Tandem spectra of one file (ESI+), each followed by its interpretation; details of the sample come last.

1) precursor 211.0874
strong: 211.0873 [C13H11N2O+ precursor]
medium: 169.0767 [C11H9N2+ (C2H2O lost)]
weak: 62.9947 / 72.8782 / 86.9334 / 89.8618 / 91.0640 / 143.9013 / 169.8399 / 183.1509 / 185.0092 / 185.0714 [C11H9N2O+ (C2H2 lost)] / 199.0958 / 202.1881 / 208.1432
Which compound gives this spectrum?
Ion C13H11N2O+, likely [M+H]+ of C13H10N2O; structure open. (p = 0.91). RT = 15.1 min.
Candidates for C13H10N2O [M+H]+, with the chance of each: 1-acetyl beta carboline, CC(=O)c1nccc2c1[nH]c1ccccc12 0.12; 1-(9H-pyrido[3,4-b]indol-3-yl)ethanone, CC(=O)c1cc2c(cn1)[nH]c1ccccc12 0.04; 1-pyrido[4,3-b]indol-5-ylethanone, CC(=O)n1c2ccccc2c2cnccc21 0.04; none of these 0.80

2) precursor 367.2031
strong: 174.1285 [C12H16N+] / 268.1342 [C17H18NO2+ (C5H9NO lost)]
medium: 175.1318 / 269.1379 / 321.1978 [C21H25N2O+ (CH2O2 lost)]
weak: 130.0659 / 157.1022 / 202.1850 / 222.1287 / 257.0822 / 284.0672
Which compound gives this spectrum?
Ion C22H27N2O3+, likely [M+H]+ of C22H26N2O3; structure open. Likely class: Carboxylic acids and derivatives. (p = 0.97). RT = 16.1 min.
Candidates for C22H26N2O3 [M+H]+, with the chance of each: O=C(O)C(Cc1ccccc1)NC(Cc1ccccc1)C(=O)N1CCCC1 (in silico) 0.11; CC(C)C(N)C(=O)N1Cc2ccccc2CC1C(=O)OCc1ccccc1 0.05; none of these 0.84

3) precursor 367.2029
strong: 174.1285 [C12H16N+] / 268.1341 [C17H18NO2+ (C5H9NO lost)]
medium: 175.1317 / 222.1287 [C16H16N+] / 269.1375 / 321.1971 [C21H25N2O+ (CH2O2 lost)]
weak: 130.0656 / 157.1019 / 284.0673
Identity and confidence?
Ion C22H27N2O3+, likely [M+H]+ of C22H26N2O3; structure open. Likely class: Carboxylic acids and derivatives. (p = 0.98). RT = 16.1 min.
Candidates for C22H26N2O3 [M+H]+, with the chance of each: O=C(O)C(Cc1ccccc1)NC(Cc1ccccc1)C(=O)N1CCCC1 (in silico) 0.11; CC(C)C(N)C(=O)N1Cc2ccccc2CC1C(=O)OCc1ccccc1 0.05; none of these 0.84

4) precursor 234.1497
strong: 132.0814 [C9H10N+] / 188.1441 [C13H18N+ (CH2O2 lost)]
medium: 86.0969 [C5H12N+] / 105.0703 [C8H9+] / 178.0869 [C10H12NO2+ (C4H8 lost)] / 189.1473 / 206.1547 [C13H20NO+ (CO lost)]
weak: 85.0120 / 89.8598 / 114.9551 / 133.0850 / 142.9773 / 202.1850 / 207.1608
Annotation?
Ion formula C14H20NO2+; adduct and structure open. Possibly formed in the source. (p = 0.99). RT = 16.3 min

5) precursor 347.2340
strong: 234.1497 [C14H20NO2+]
medium: 188.1442 [C13H18N+] / 235.1532 / 284.0672
weak: 132.0810 / 189.1474 / 202.1926 / 251.9606 / 301.2290 / 302.0208
Best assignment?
Ion C20H31N2O3+, likely [M+H]+ of C20H30N2O3; structure open. Likely class: Carboxylic acids and derivatives. (p = 0.96). RT = 17.0 min.
Candidates for C20H30N2O3 [M+H]+, with the chance of each: CC(C)CC(NC(Cc1ccccc1)C(=O)N1CCCCC1)C(=O)O (in silico) 0.11; none of these 0.89

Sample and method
Study organism: Actinobacteria
Study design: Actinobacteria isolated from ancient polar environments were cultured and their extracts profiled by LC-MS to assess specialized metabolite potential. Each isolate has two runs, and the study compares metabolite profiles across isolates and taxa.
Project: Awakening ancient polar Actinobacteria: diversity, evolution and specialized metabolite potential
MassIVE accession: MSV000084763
